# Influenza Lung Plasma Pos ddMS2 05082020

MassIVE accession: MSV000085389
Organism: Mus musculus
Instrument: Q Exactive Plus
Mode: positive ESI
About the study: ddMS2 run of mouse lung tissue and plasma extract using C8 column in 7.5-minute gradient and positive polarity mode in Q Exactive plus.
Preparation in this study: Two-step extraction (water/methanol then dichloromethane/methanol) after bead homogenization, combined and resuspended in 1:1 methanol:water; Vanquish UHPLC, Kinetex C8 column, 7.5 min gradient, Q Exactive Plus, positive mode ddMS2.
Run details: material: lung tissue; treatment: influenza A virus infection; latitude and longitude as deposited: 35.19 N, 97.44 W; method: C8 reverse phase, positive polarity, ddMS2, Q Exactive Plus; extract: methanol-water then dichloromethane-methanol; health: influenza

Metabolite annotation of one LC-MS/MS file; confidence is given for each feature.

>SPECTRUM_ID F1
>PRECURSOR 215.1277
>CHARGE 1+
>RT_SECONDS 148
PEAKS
67.055[80] "C5H7+ (C6H12O4 lost)"
69.070[83] "C5H9+ (C6H10O4 lost)"
71.050[23]
81.071[37]
95.086[73] "C7H11+ (C4H8O4 lost)"
105.070[25]
109.102[999] "C8H13+ (C3H6O4 lost)"
127.112[381] "C8H15O+ (C3H4O3 lost)"
133.102[66] "C10H13+ (CH6O4 lost)"
137.096[36]
155.107[33]
161.096[72] "C11H13O+ (3 H2O lost)"
173.118[85] "C9H17O3+ (C2H2O lost)"
179.107[53] "C11H15O2+ (2 H2O lost)"
197.118[107] "C11H17O3+ (H2O lost)"
215.127[20] "C11H19O4+ precursor"
Call: Ion formula C11H19O4+; adduct and structure open.

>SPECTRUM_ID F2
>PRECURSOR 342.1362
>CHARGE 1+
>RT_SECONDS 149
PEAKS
58.066[24]
159.081[101] "C11H11O+ (C5H13NO4S lost)"
160.088[314] "C11H12O+•"
163.021[27]
177.037[57] "C10H9OS+ (C6H15NO4 lost)"
178.045[24]
193.069[999] "C11H13OS+ (C5H11NO4 lost)"
197.027[22]
235.079[233] "C13H15O2S+ (C3H9NO3 lost)"
253.089[400] "C13H17O3S+ (C3H7NO2 lost)"
325.111[65] "C16H21O5S+ (NH3 lost)"
342.137[243] "C16H24NO5S+ precursor"
Call: C16H24NO5S+ fits the precursor and fragments; [M+H]+ of C16H23NO5S. Structure not assigned.

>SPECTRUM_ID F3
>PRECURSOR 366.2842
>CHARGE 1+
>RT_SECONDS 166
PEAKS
55.055[39]
57.034[999] "C3H5O+"
59.050[369] "C3H7O+"
69.915[37]
81.071[93] "C6H9+"
85.029[41] "C4H5O2+"
97.065[39]
99.081[235] "C6H11O+"
101.097[72] "C6H13O+"
115.076[140] "C6H11O2+"
117.091[118] "C6H13O2+"
138.055[83]
157.123[599] "C9H17O2+"
175.133[45] "C9H19O3+ (C9H21NO3 lost)"
215.164[67]
325.121[39]
343.131[44]
349.258[213] "C18H37O6+ (NH3 lost)"
Call: Ion C18H40NO6+, likely [M+NH4]+ of C18H36O6; structure open.
Chance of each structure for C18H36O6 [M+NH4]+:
- CC1COC(C)COC(C)COC(C)COC(C)COC(C)CO1, p=0.12
- 1,5,9,13,17,21-hexaoxacyclotetracosane, C1COCCCOCCCOCCCOCCCOCCCOC1, p=0.08
- C=CCOCC(C)OCC(C)OCC(C)OCC(C)OCC(C)O, p=0.08
- C=CCOC(C)COC(C)COC(C)COC(C)COC(C)CO, p=0.04
- other, p=0.68
